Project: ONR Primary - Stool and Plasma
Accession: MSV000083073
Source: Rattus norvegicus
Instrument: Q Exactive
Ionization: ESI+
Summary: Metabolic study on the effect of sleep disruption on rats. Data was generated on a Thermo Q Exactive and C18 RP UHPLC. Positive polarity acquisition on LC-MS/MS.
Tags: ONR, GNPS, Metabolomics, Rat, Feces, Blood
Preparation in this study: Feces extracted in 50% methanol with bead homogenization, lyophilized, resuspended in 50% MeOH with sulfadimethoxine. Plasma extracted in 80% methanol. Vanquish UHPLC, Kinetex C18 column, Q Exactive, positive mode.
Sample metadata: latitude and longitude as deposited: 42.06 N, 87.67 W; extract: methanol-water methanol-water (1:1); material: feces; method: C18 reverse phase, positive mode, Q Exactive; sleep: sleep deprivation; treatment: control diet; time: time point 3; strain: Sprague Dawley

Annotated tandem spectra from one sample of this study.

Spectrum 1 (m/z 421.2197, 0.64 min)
164.877;3,
316.262;3,
403.209;12 (C21H32NaO6+ (H2O lost)),
421.219;100 (precursor)
Result: Composition C21H34NaO7+; not identified further.

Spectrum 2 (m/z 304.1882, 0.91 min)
70.066;8 (C4H8N+),
74.061;42 (C3H8NO+),
83.061;6 (C4H7N2+),
84.045;5 (C4H6NO+),
84.081;7 (C5H10N+),
86.097;27 (C5H12N+),
100.076;24 (C5H10NO+),
101.071;16 (C4H9N2O+),
110.061;8 (C6H8NO+ (C7H18N2O4 lost)),
123.138;4,
127.087;13 (C6H11N2O+ (C7H15NO4 lost)),
132.102;22 (C6H14NO2+ (C7H12N2O3 lost)),
145.097;100 (C6H13N2O2+ (C7H13NO3 lost)),
173.092;53 (C7H13N2O3+ (C6H13NO2 lost)),
203.140;11,
233.149;6 (C10H21N2O4+ (C3H5NO lost)),
245.128;24,
287.148;6
Result: Likely formula C13H25N3O5 ([M+H]+, ion C13H26N3O5+). Class: Polypeptides.
Candidates for C13H25N3O5 [M+H]+, with the chance of each: Ala-Thr-Leu, CC(C)CC(NC(=O)C(NC(=O)C(C)N)C(C)O)C(=O)O: 11%; Thr-Ala-Leu, CC(C)CC(NC(=O)C(C)NC(=O)C(N)C(C)O)C(=O)O: 6%; Ala-Thr-Ile, CCC(C)C(NC(=O)C(NC(=O)C(C)N)C(C)O)C(=O)O: 4%; none of these: 79%

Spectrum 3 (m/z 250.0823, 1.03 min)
86.097;6,
109.065;8 (C7H9O+ (C4H3N3O3 lost)),
137.060;55 (C8H9O2+ (C3H3N3O2 lost)),
155.070;17 (C8H11O3+ (C3HN3O lost)),
160.051;6 (C8H6N3O+ (C3H6O3 lost)),
173.081;21,
178.061;32 (C8H8N3O2+ (C3H4O2 lost)),
186.065;27,
204.075;10,
232.071;100 (C11H10N3O3+ (H2O lost)),
233.085;22,
250.081;17 (precursor)
Result: Composition C11H12N3O4+; not identified further.

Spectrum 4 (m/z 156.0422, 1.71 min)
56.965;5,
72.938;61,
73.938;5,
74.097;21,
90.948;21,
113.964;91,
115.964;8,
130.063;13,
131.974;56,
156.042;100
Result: Unassigned.

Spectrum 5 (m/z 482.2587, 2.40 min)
70.066;7 (C4H8N+),
72.063;4,
72.082;4 (C4H10N+),
86.097;15 (C5H12N+),
151.048;11 (C5H8N2NaO2+),
154.136;5,
169.059;6 (C5H10N2NaO3+),
195.109;6 (C5H15N4O4+),
211.812;5,
241.116;12 (C9H18N2NaO4+),
289.300;6,
308.193;17 (C11H26N5O5+ (C9H11NaO2 lost)),
311.179;5,
354.199;29 (C12H28N5O7+ (C8H9Na lost)),
437.238;15 (C19H34N4NaO6+ (CH3NO lost)),
465.231;7,
476.938;5,
482.259;100 (precursor)
Result: Likely formula C20H37N5O7 ([M+Na]+, ion C20H37N5NaO7+).

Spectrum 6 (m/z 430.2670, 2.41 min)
70.066;8 (C4H8N+),
72.082;10 (C4H10N+),
83.061;5 (C4H7N2+),
84.045;9 (C4H6NO+),
86.097;100 (C5H12N+),
101.072;7 (C4H9N2O+),
129.066;9 (C5H9N2O2+),
129.102;5 (C6H13N2O+),
141.066;5 (C6H9N2O2+),
169.133;4 (C9H17N2O+),
189.124;19 (C8H17N2O3+),
196.145;38 (C10H18N3O+),
197.129;29 (C10H17N2O2+),
214.155;23 (C10H20N3O2+),
224.139;17 (C11H18N3O2+),
225.123;5 (C11H17N2O3+),
242.150;15 (C11H20N3O3+ (C8H16N2O3 lost)),
355.233;5,
412.255;14 (C19H34N5O5+ (H2O lost))
Result: Likely formula C19H35N5O6 ([M+H]+, ion C19H36N5O6+). Class: Polypeptides.
Candidates for C19H35N5O6 [M+H]+, with the chance of each: CC(C)CC(NC(=O)C(N)CCC(N)=O)C(=O)NC(CC(C)C)C(=O)NCC(=O)O: 17%; none of these: 83%

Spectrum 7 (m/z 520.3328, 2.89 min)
50.023;6,
70.059;5,
70.066;8,
72.082;10,
84.081;8,
86.097;21,
89.060;100 (C4H9O2+),
124.026;8,
125.103;8,
129.102;8,
133.086;59 (C6H13O3+),
140.069;8,
163.139;7,
177.112;22 (C8H17O4+),
351.190;9
Result: Composition C22H50NO12+; not identified further. Class: Organooxygen compounds.

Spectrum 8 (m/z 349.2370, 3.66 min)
79.055;4,
81.070;8 (C6H9+),
93.070;6 (C7H9+),
95.086;10 (C7H11+),
105.070;10 (C8H9+),
107.086;12 (C8H11+),
119.086;6 (C9H11+),
121.101;6 (C9H13+),
131.086;7 (C10H11+),
133.101;11 (C10H13+),
135.117;7 (C10H15+),
143.085;4 (C11H11+),
145.101;10 (C11H13+),
147.117;9 (C11H15+),
149.096;8,
157.101;7 (C12H13+ (C9H20O4 lost)),
159.117;10 (C12H15+ (C9H18O4 lost)),
161.133;4 (C12H17+ (C9H16O4 lost)),
163.112;10 (C11H15O+ (C10H18O3 lost)),
171.117;7 (C13H15+ (C8H18O4 lost)),
173.132;5 (C13H17+ (C8H16O4 lost)),
185.133;5 (C14H17+ (C7H16O4 lost)),
267.210;5 (C20H27+ (CH6O4 lost)),
277.194;8,
295.205;14 (C21H27O+ (3 H2O lost)),
313.216;14 (C21H29O2+ (2 H2O lost)),
331.227;6 (C21H31O3+ (H2O lost)),
349.237;100 (precursor)
Result: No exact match. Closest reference: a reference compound, CC(CCC(=O)O)C1CCC2C3C(=O)C(O)C4CC(O)CCC4(C)C3CCC12C ([M+H]+ 407.2792), shifted by -58.0419 (-C3H6O). Ion C21H33O4+, neutral C21H32O4. The formula is firmer than the structure.

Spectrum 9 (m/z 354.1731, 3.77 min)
105.070;6 (C8H9+),
124.076;10 (C7H10NO+),
126.092;5 (C7H12NO+),
143.085;5 (C11H11+),
145.032;9 (C6H9O2S+),
211.148;4 (C16H19+ (C2H9NO4S lost)),
212.038;31 (C9H10NO3S+ (C9H18O lost)),
268.100;100 (C13H18NO3S+ (C5H10O lost)),
269.103;7,
336.162;5,
354.173;54 (precursor)
Result: Ion formula probably C18H28NO4S+.

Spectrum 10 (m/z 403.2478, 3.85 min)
81.070;16 (C6H9+),
93.070;16 (C7H9+),
95.086;16 (C7H11+),
105.070;18 (C8H9+),
107.086;19 (C8H11+),
109.101;10,
119.086;19 (C9H11+),
121.102;11,
133.101;20 (C10H13+),
135.081;12,
146.027;13,
157.101;12 (C12H13+),
159.117;12 (C12H15+),
169.102;11 (C13H13+),
175.112;15,
185.132;10 (C14H17+),
197.133;13 (C15H17+),
209.133;11 (C16H17+ (C8H18O5 lost)),
211.148;11 (C16H19+ (C8H16O5 lost)),
227.143;11,
321.223;24 (C23H29O+ (CH6O4 lost)),
331.206;17,
339.232;32 (C23H31O2+ (CH2O2 + H2O lost)),
349.217;43 (C24H29O2+ (3 H2O lost)),
357.243;20,
367.226;96 (C24H31O3+ (2 H2O lost)),
385.237;100 (C24H33O4+ (H2O lost)),
403.249;90 (precursor)
Result: [M+H]+ of C24H34O5. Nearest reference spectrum Dehydrocholic acid, CC(CCC(=O)O)C1CCC2C3C(=O)CC4CC(=O)CCC4(C)C3CC(=O)C12C; the fit is partial, so an isomer is as likely. (Lipids and lipid-like molecules / Steroids and steroid derivatives)

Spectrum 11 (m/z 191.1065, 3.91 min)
67.055;7 (C5H7+ (C7H8O2 lost)),
68.085;5,
73.953;5,
79.055;8 (C6H7+ (C6H8O2 lost)),
83.050;6,
91.055;16 (C7H7+ (C5H8O2 lost)),
93.070;10 (C7H9+ (C5H6O2 lost)),
105.070;27 (C8H9+ (C4H6O2 lost)),
107.086;11 (C8H11+ (C4H4O2 lost)),
117.070;28 (C9H9+ (C3H6O2 lost)),
119.086;14 (C9H11+ (C3H4O2 lost)),
121.065;10 (C8H9O+ (C4H6O lost)),
130.078;6,
131.086;15 (C10H11+ (C2H4O2 lost)),
135.117;10 (C10H15+ (C2O2 lost)),
145.065;11 (C10H9O+ (C2H6O lost)),
145.101;100 (C11H13+ (CH2O2 lost)),
147.116;6,
149.059;7,
163.112;13 (C11H15O+ (CO lost)),
173.096;23 (C12H13O+ (H2O lost)),
173.132;9,
191.106;58 (precursor)
Result: C12H14O2, [M+H]+: CCC=Cc1oc(O)c2c1CCC=C2 or an isomer (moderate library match).

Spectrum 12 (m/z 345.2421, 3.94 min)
81.070;11 (C6H9+),
93.070;14 (C7H9+),
95.086;17 (C7H11+),
105.070;10 (C8H9+),
107.086;17 (C8H11+),
109.101;11 (C8H13+),
119.086;15 (C9H11+),
121.101;38 (C9H13+),
131.086;12 (C10H11+),
133.101;15 (C10H13+),
135.117;13 (C10H15+),
145.101;15 (C11H13+),
147.117;28 (C11H15+ (C11H18O3 lost)),
159.117;36 (C12H15+ (C10H18O3 lost)),
161.132;20 (C12H17+ (C10H16O3 lost)),
171.117;11 (C13H15+ (C9H18O3 lost)),
173.133;25 (C13H17+ (C9H16O3 lost)),
187.148;9 (C14H19+ (C8H14O3 lost)),
199.148;10 (C15H19+ (C7H14O3 lost)),
251.179;10 (C19H23+ (C3H10O3 lost)),
253.195;60 (C19H25+ (C3H8O3 lost)),
271.205;32,
281.226;22 (C21H29+ (CH2O2 + H2O lost)),
299.237;31 (C21H31O+ (CH2O2 lost)),
309.221;23 (C22H29O+ (2 H2O lost)),
327.232;84 (C22H31O2+ (H2O lost)),
328.236;9,
345.242;100 (precursor)
Result: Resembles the [M+H-2H2O]+ spectrum of 3-alpha-7-beta-12-keto (CC(CCC(=O)O)C1CCC2C3C(O)CC4CC(O)CCC4(C)C3CC(=O)C12C, m/z 371.2581); the precursor differs by -C2H2. That gives C22H33O3+. The scaffold is a hypothesis.
